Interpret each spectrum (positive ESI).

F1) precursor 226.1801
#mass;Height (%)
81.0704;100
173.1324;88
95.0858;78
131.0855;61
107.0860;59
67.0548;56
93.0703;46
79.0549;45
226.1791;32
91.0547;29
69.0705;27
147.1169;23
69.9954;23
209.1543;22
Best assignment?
Composition C13H24NO2+; not identified further. (p = 1.00). Retention 147 s.
Peaks:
- m/z 67.0548 C5H7+ (loss of C8H17NO2)
- m/z 69.0705 C5H9+ (loss of C8H15NO2)
- m/z 79.0549 C6H7+ (loss of C7H17NO2)
- m/z 81.0704 C6H9+ (loss of C7H15NO2)
- m/z 91.0547 C7H7+ (loss of C6H17NO2)
- m/z 93.0703 C7H9+ (loss of C6H15NO2)
- m/z 95.0858 C7H11+ (loss of C6H13NO2)
- m/z 107.0860 C8H11+ (loss of C5H13NO2)
- m/z 131.0855 C10H11+ (loss of C3H13NO2)
- m/z 147.1169 C11H15+ (loss of C2H9NO2)
- m/z 173.1324 C13H17+ (loss of 2 H2O + NH3)
- m/z 209.1543 C13H21O2+ (loss of NH3)
- m/z 226.1791 C13H24NO2+ precursor

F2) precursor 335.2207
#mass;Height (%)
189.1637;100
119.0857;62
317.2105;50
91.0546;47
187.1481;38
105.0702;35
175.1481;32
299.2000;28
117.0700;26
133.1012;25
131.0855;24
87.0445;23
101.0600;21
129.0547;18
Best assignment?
Composition C20H31O4+; not identified further. (p = 1.00). Retention 150 s.
Peaks:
- m/z 87.0445 C4H7O2+
- m/z 91.0546 C7H7+
- m/z 101.0600 C5H9O2+
- m/z 105.0702 C8H9+
- m/z 117.0700 C9H9+
- m/z 119.0857 C9H11+
- m/z 129.0547 C6H9O3+
- m/z 131.0855 C10H11+
- m/z 133.1012 C10H13+
- m/z 175.1481 C13H19+ (loss of C7H12O4)
- m/z 187.1481 C14H19+ (loss of C6H12O4)
- m/z 189.1637 C14H21+ (loss of C6H10O4)
- m/z 299.2000 C20H27O2+ (loss of 2 H2O)
- m/z 317.2105 C20H29O3+ (loss of H2O)

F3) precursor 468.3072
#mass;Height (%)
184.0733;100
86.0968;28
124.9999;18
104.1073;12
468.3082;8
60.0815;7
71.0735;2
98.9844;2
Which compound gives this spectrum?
Level 3: LPC 14:0 | C22H46NO7P | [M+H]+. Retention 166 s.
Peaks:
- m/z 60.0815 C3H10N+
- m/z 86.0968 C5H12N+
- m/z 104.1073 C5H14NO+
- m/z 124.9999 C2H6O4P+
- m/z 184.0733 C5H15NO4P+
- m/z 468.3082 C22H47NO7P+ precursor

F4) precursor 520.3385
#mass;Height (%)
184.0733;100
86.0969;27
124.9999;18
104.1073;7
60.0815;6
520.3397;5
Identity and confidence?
Lipid: LPC 18:2 (C26H50NO7P, [M+H]+). The chain is known only by its carbons and double bonds. Retention 170 s.
Peaks:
- m/z 60.0815 C3H10N+
- m/z 86.0969 C5H12N+
- m/z 104.1073 C5H14NO+
- m/z 124.9999 C2H6O4P+
- m/z 184.0733 C5H15NO4P+
- m/z 520.3397 C26H51NO7P+ precursor

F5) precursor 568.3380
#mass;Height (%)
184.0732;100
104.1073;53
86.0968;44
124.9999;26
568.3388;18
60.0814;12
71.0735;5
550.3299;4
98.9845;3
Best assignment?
[M+H]+ of LPC 22:6, C30H50NO7P (rule-based lipid annotation). Retention 171 s.
Peaks:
- m/z 60.0814 C3H10N+
- m/z 86.0968 C5H12N+
- m/z 104.1073 C5H14NO+
- m/z 124.9999 C2H6O4P+
- m/z 184.0732 C5H15NO4P+
- m/z 568.3388 C30H51NO7P+ precursor

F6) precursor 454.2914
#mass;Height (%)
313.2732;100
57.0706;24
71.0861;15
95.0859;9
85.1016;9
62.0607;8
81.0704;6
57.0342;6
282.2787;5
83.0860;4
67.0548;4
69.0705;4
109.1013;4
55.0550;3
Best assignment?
LPE 16:0, C21H44NO7P, [M+H]+; lysophosphatidylethanolamine by its class-specific fragments. Retention 172 s.
Peaks:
- m/z 57.0342 C3H5O+
- m/z 57.0706 C4H9+
- m/z 62.0607 C2H8NO+
- m/z 71.0861 C5H11+
- m/z 81.0704 C6H9+
- m/z 83.0860 C6H11+
- m/z 85.1016 C6H13+
- m/z 95.0859 C7H11+
- m/z 282.2787 C18H36NO+ (loss of C3H9O6P)
- m/z 313.2732 C19H37O3+ (loss of C2H8NO4P)

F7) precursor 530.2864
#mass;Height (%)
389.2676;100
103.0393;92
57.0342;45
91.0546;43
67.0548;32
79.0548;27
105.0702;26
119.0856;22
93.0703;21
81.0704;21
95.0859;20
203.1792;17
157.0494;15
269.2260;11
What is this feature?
Composition C26H45NO8P+; not identified further. Likely class: Glycerophospholipids. (p = 0.92). Retention 174 s.
Peaks:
- m/z 57.0342 C3H5O+
- m/z 67.0548 C5H7+
- m/z 79.0548 C6H7+
- m/z 81.0704 C6H9+
- m/z 91.0546 C7H7+
- m/z 93.0703 C7H9+
- m/z 95.0859 C7H11+
- m/z 103.0393 C4H7O3+
- m/z 105.0702 C8H9+
- m/z 119.0856 C9H11+
- m/z 157.0494 C7H9O4+
- m/z 203.1792 C15H23+
- m/z 269.2260 C20H29+
- m/z 389.2676 C24H37O4+ (loss of C2H8NO4P)

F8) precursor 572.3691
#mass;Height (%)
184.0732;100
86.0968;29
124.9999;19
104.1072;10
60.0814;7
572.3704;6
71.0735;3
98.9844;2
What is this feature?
[M+H]+ of LPC 22:4, C30H54NO7P (rule-based lipid annotation). Retention 175 s.
Peaks:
- m/z 60.0814 C3H10N+
- m/z 86.0968 C5H12N+
- m/z 104.1072 C5H14NO+
- m/z 124.9999 C2H6O4P+
- m/z 184.0732 C5H15NO4P+
- m/z 572.3704 C30H55NO7P+ precursor

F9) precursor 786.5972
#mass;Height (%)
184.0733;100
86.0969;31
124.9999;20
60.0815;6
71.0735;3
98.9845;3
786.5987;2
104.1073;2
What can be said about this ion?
Fragments are those of a phosphatidylcholine. Mass fits PC 36:2, C44H84NO8P, as [M+H]+. Retention 178 s.
Peaks:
- m/z 60.0815 C3H10N+
- m/z 86.0969 C5H12N+
- m/z 124.9999 C2H6O4P+
- m/z 184.0733 C5H15NO4P+
- m/z 786.5987 C44H85NO8P+ precursor

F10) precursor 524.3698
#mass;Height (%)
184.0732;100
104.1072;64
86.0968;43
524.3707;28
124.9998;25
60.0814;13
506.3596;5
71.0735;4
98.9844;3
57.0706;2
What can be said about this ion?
Level 3: LPC 18:0 | C26H54NO7P | [M+H]+. The spectrum gives chain length, not branching or attachment site. Retention 179 s.
Peaks:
- m/z 60.0814 C3H10N+
- m/z 86.0968 C5H12N+
- m/z 104.1072 C5H14NO+
- m/z 124.9998 C2H6O4P+
- m/z 184.0732 C5H15NO4P+
- m/z 506.3596 C26H53NO6P+ (loss of H2O)
- m/z 524.3707 C26H55NO7P+ precursor

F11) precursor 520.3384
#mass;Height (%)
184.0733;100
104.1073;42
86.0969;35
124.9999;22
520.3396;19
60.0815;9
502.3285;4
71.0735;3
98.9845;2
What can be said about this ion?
LPC 18:2, C26H50NO7P, [M+H]+; lysophosphatidylcholine by its class-specific fragments. Retention 181 s.
Peaks:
- m/z 60.0815 C3H10N+
- m/z 86.0969 C5H12N+
- m/z 104.1073 C5H14NO+
- m/z 124.9999 C2H6O4P+
- m/z 184.0733 C5H15NO4P+
- m/z 520.3396 C26H51NO7P+ precursor

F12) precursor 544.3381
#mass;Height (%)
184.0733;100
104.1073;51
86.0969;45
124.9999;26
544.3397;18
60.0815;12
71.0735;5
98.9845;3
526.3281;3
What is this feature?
lysophosphatidylcholine; LPC 20:4; C28H50NO7P; [M+H]+. Retention 181 s.
Peaks:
- m/z 60.0815 C3H10N+
- m/z 86.0969 C5H12N+
- m/z 104.1073 C5H14NO+
- m/z 124.9999 C2H6O4P+
- m/z 184.0733 C5H15NO4P+
- m/z 544.3397 C28H51NO7P+ precursor

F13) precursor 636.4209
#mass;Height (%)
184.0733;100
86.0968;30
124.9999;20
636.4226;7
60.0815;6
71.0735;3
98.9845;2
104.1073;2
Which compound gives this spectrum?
Composition C32H63NO9P+; not identified further. Likely class: Glycerophospholipids. (p = 0.99). Retention 181 s.
Peaks:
- m/z 60.0815 C3H10N+
- m/z 86.0968 C5H12N+
- m/z 124.9999 C2H6O4P+
- m/z 184.0733 C5H15NO4P+
- m/z 636.4226 C32H63NO9P+ precursor

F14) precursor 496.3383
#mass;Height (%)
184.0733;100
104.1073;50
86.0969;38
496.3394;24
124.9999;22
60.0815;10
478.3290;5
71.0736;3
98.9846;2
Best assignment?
lysophosphatidylcholine; LPC 16:0; C24H50NO7P; [M+H]+. Retention 182 s.
Peaks:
- m/z 60.0815 C3H10N+
- m/z 86.0969 C5H12N+
- m/z 104.1073 C5H14NO+
- m/z 124.9999 C2H6O4P+
- m/z 184.0733 C5H15NO4P+
- m/z 478.3290 C24H49NO6P+ (loss of H2O)
- m/z 496.3394 C24H51NO7P+ precursor

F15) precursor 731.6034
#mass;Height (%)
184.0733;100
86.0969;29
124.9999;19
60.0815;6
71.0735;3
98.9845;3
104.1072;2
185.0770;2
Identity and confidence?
Level 3: SM 36:1;O2 | C41H83N2O6P | [M+H]+. Sum composition; the individual chains are not resolved. Retention 188 s.
Peaks:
- m/z 60.0815 C3H10N+
- m/z 86.0969 C5H12N+
- m/z 124.9999 C2H6O4P+
- m/z 184.0733 C5H15NO4P+

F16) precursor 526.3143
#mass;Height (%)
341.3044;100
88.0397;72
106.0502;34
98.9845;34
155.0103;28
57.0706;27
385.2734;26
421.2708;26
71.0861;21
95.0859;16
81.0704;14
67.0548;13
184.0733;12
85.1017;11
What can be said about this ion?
Lipid LPS 18:0 (C24H48NO9P, [M+H]+); chains and positions are not fixed. (p = 0.93). Retention 189 s.
Peaks:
- m/z 57.0706 C4H9+
- m/z 67.0548 C5H7+
- m/z 71.0861 C5H11+
- m/z 81.0704 C6H9+
- m/z 85.1017 C6H13+
- m/z 88.0397 C3H6NO2+
- m/z 95.0859 C7H11+
- m/z 98.9845 H4O4P+
- m/z 106.0502 C3H8NO3+
- m/z 155.0103 C3H8O5P+
- m/z 184.0733 C5H15NO4P+
- m/z 341.3044 C21H41O3+ (loss of C3H8NO6P)
- m/z 385.2734 C18H42O6P+ (loss of C6H7NO3)
- m/z 421.2708 C21H42O6P+ (loss of C3H7NO3)

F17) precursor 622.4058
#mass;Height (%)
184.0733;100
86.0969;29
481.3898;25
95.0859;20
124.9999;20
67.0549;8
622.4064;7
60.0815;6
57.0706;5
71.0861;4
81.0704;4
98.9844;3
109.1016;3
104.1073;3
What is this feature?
Composition C31H61NO9P+; not identified further. Likely class: Glycerophospholipids. (p = 1.00). Retention 190 s.
Peaks:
- m/z 57.0706 C4H9+
- m/z 60.0815 C3H10N+
- m/z 67.0549 C5H7+
- m/z 71.0861 C5H11+
- m/z 81.0704 C6H9+
- m/z 86.0969 C5H12N+
- m/z 95.0859 C7H11+
- m/z 124.9999 C2H6O4P+
- m/z 184.0733 C5H15NO4P+
- m/z 481.3898 C29H53O5+ (loss of C2H8NO4P)
- m/z 622.4064 C31H61NO9P+ precursor

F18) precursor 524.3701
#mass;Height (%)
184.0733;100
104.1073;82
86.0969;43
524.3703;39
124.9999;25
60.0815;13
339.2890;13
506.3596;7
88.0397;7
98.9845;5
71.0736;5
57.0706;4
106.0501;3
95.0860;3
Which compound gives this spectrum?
Lipid: LPC 18:0 (C26H54NO7P, [M+H]+). The spectrum gives chain length, not branching or attachment site. Retention 190 s.
Peaks:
- m/z 60.0815 C3H10N+
- m/z 86.0969 C5H12N+
- m/z 88.0397 C3H6NO2+
- m/z 98.9845 H4O4P+
- m/z 104.1073 C5H14NO+
- m/z 124.9999 C2H6O4P+
- m/z 184.0733 C5H15NO4P+
- m/z 339.2890 C21H39O3+ (loss of C5H16NO4P)
- m/z 506.3596 C26H53NO6P+ (loss of H2O)
- m/z 524.3703 C26H55NO7P+ precursor

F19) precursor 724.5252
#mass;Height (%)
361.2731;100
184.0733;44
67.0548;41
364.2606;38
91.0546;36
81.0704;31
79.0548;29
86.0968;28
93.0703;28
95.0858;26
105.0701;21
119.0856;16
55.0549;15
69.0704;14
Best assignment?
Composition C41H75NO7P+; not identified further. Likely class: Glycerophospholipids. (p = 1.00). Retention 191 s.
Peaks:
- m/z 55.0549 C4H7+
- m/z 67.0548 C5H7+
- m/z 69.0704 C5H9+
- m/z 79.0548 C6H7+
- m/z 81.0704 C6H9+
- m/z 86.0968 C5H12N+
- m/z 91.0546 C7H7+
- m/z 93.0703 C7H9+
- m/z 95.0858 C7H11+
- m/z 105.0701 C8H9+
- m/z 119.0856 C9H11+
- m/z 184.0733 C5H15NO4P+
- m/z 361.2731 C23H37O3+
- m/z 364.2606 C18H39NO4P+

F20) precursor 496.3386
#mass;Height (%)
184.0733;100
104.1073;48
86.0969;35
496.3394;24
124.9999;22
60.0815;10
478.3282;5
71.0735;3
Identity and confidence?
Level 3: LPC 16:0 | C24H50NO7P | [M+H]+. Branching and the place of the chain on the backbone are not determined. Retention 193 s.
Peaks:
- m/z 60.0815 C3H10N+
- m/z 86.0969 C5H12N+
- m/z 104.1073 C5H14NO+
- m/z 124.9999 C2H6O4P+
- m/z 184.0733 C5H15NO4P+
- m/z 478.3282 C24H49NO6P+ (loss of H2O)
- m/z 496.3394 C24H51NO7P+ precursor

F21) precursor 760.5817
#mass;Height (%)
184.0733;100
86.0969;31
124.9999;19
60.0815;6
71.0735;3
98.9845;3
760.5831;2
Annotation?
PC 34:1, C42H82NO8P, [M+H]+; phosphatidylcholine by its class-specific fragments. Retention 193 s.
Peaks:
- m/z 60.0815 C3H10N+
- m/z 86.0969 C5H12N+
- m/z 124.9999 C2H6O4P+
- m/z 184.0733 C5H15NO4P+
- m/z 760.5831 C42H83NO8P+ precursor

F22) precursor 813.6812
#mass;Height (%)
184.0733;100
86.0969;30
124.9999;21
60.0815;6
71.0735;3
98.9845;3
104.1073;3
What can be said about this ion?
[M+H]+ of SM 42:2;O2, C47H93N2O6P (rule-based lipid annotation). Retention 194 s.
Peaks:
- m/z 60.0815 C3H10N+
- m/z 86.0969 C5H12N+
- m/z 124.9999 C2H6O4P+
- m/z 184.0733 C5H15NO4P+

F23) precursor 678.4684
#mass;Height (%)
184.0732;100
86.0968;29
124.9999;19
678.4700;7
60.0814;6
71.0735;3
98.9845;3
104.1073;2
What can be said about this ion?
Composition C35H69NO9P+; not identified further. Likely class: Glycerophospholipids. (p = 0.98). Retention 196 s.
Peaks:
- m/z 60.0814 C3H10N+
- m/z 86.0968 C5H12N+
- m/z 124.9999 C2H6O4P+
- m/z 184.0732 C5H15NO4P+
- m/z 678.4700 C35H69NO9P+ precursor

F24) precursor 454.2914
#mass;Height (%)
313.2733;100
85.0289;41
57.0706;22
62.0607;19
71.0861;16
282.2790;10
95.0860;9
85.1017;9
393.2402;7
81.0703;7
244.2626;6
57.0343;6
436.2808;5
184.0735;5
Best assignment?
Composition C21H45NO7P+; not identified further. Likely class: Glycerophospholipids. (p = 1.00). Retention 198 s.
Peaks:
- m/z 57.0343 C3H5O+
- m/z 57.0706 C4H9+
- m/z 62.0607 C2H8NO+
- m/z 71.0861 C5H11+
- m/z 81.0703 C6H9+
- m/z 85.0289 C4H5O2+
- m/z 85.1017 C6H13+
- m/z 95.0860 C7H11+
- m/z 184.0735 C5H15NO4P+
- m/z 282.2790 C18H36NO+ (loss of C3H9O6P)
- m/z 313.2733 C19H37O3+ (loss of C2H8NO4P)
- m/z 393.2402 C19H38O6P+ (loss of C2H7NO)

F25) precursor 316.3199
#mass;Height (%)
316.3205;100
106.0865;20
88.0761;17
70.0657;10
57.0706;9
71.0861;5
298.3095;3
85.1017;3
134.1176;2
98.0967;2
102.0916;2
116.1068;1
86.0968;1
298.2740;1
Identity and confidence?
Composition C19H42NO2+; not identified further. (p = 1.00). Retention 199 s.
Peaks:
- m/z 57.0706 C4H9+
- m/z 71.0861 C5H11+
- m/z 85.1017 C6H13+
- m/z 316.3205 C19H42NO2+ precursor

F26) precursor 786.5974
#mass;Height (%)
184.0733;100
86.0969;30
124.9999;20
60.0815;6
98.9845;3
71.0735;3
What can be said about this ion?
Fragments are those of a phosphatidylcholine. Mass fits PC 36:2, C44H84NO8P, as [M+H]+. Sum composition; the individual chains are not resolved. Retention 199 s.
Peaks:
- m/z 60.0815 C3H10N+
- m/z 86.0969 C5H12N+
- m/z 124.9999 C2H6O4P+
- m/z 184.0733 C5H15NO4P+

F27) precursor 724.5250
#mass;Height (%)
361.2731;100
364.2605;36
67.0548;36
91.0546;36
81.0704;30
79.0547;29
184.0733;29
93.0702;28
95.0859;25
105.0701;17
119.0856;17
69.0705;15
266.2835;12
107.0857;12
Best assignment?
Composition C41H75NO7P+; not identified further. Likely class: Glycerophospholipids. (p = 1.00). Retention 202 s.
Peaks:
- m/z 67.0548 C5H7+
- m/z 69.0705 C5H9+
- m/z 79.0547 C6H7+
- m/z 81.0704 C6H9+
- m/z 91.0546 C7H7+
- m/z 93.0702 C7H9+
- m/z 95.0859 C7H11+
- m/z 105.0701 C8H9+
- m/z 107.0857 C8H11+
- m/z 119.0856 C9H11+
- m/z 184.0733 C5H15NO4P+
- m/z 266.2835 C18H36N+
- m/z 361.2731 C23H37O3+
- m/z 364.2605 C18H39NO4P+

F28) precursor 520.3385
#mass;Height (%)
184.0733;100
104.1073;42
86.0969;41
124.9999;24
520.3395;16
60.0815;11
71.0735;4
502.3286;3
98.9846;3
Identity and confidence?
[M+H]+ of LPC 18:2, C26H50NO7P (rule-based lipid annotation). The chain is known only by its carbons and double bonds. Retention 202 s.
Peaks:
- m/z 60.0815 C3H10N+
- m/z 86.0969 C5H12N+
- m/z 104.1073 C5H14NO+
- m/z 124.9999 C2H6O4P+
- m/z 184.0733 C5H15NO4P+
- m/z 520.3395 C26H51NO7P+ precursor

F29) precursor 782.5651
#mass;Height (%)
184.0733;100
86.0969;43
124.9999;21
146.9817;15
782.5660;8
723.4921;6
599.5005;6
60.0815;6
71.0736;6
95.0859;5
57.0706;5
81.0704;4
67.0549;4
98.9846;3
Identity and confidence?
Composition C42H82NNaO8P+; not identified further. Likely class: Glycerophospholipids. (p = 0.95). Retention 203 s.
Peaks:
- m/z 57.0706 C4H9+
- m/z 60.0815 C3H10N+
- m/z 67.0549 C5H7+
- m/z 81.0704 C6H9+
- m/z 86.0969 C5H12N+
- m/z 95.0859 C7H11+
- m/z 146.9817 C2H5NaO4P+
- m/z 599.5005 C37H68NaO4+ (loss of C5H14NO4P)
- m/z 723.4921 C39H73NaO8P+ (loss of C3H9N)
- m/z 782.5660 C42H82NNaO8P+ precursor

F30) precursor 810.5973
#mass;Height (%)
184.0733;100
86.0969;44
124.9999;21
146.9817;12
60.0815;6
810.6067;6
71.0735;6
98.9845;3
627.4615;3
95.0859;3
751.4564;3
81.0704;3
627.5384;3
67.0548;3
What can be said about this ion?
Ion C46H85NO8P+, likely [M+H]+ of C46H84NO8P; structure open. Likely class: Glycerophospholipids. (p = 0.94). Retention 204 s.
Peaks:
- m/z 60.0815 C3H10N+
- m/z 86.0969 C5H12N+
- m/z 124.9999 C2H6O4P+
- m/z 184.0733 C5H15NO4P+
- m/z 810.6067 C46H85NO8P+ precursor

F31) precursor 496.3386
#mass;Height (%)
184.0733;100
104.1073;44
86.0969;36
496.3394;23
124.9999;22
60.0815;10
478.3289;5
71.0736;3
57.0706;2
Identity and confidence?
[M+H]+ of LPC 16:0, C24H50NO7P (rule-based lipid annotation). Branching and the place of the chain on the backbone are not determined. Retention 204 s.
Peaks:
- m/z 60.0815 C3H10N+
- m/z 86.0969 C5H12N+
- m/z 104.1073 C5H14NO+
- m/z 124.9999 C2H6O4P+
- m/z 184.0733 C5H15NO4P+
- m/z 478.3289 C24H49NO6P+ (loss of H2O)
- m/z 496.3394 C24H51NO7P+ precursor

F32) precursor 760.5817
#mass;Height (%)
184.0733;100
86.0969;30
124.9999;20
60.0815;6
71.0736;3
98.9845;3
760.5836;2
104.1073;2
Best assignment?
Fragments are those of a phosphatidylcholine. Mass fits PC 34:1, C42H82NO8P, as [M+H]+. Retention 204 s.
Peaks:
- m/z 60.0815 C3H10N+
- m/z 86.0969 C5H12N+
- m/z 124.9999 C2H6O4P+
- m/z 184.0733 C5H15NO4P+
- m/z 760.5836 C42H83NO8P+ precursor

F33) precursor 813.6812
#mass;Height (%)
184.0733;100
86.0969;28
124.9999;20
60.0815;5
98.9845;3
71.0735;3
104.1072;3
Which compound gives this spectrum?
Fragments are those of a sphingomyelin. Mass fits SM 42:2;O2, C47H93N2O6P, as [M+H]+. Retention 205 s.
Peaks:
- m/z 60.0815 C3H10N+
- m/z 86.0969 C5H12N+
- m/z 124.9999 C2H6O4P+
- m/z 184.0733 C5H15NO4P+

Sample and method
Species: Golden Syrian hamster
Instrument: Q Exactive Plus
Preparation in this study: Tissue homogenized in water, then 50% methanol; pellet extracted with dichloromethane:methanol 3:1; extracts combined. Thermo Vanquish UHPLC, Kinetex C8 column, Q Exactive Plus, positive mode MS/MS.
Treatment: antibiotics
Method: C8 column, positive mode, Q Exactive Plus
Health: infected with Leishmania donovani
Material: spleen
Project: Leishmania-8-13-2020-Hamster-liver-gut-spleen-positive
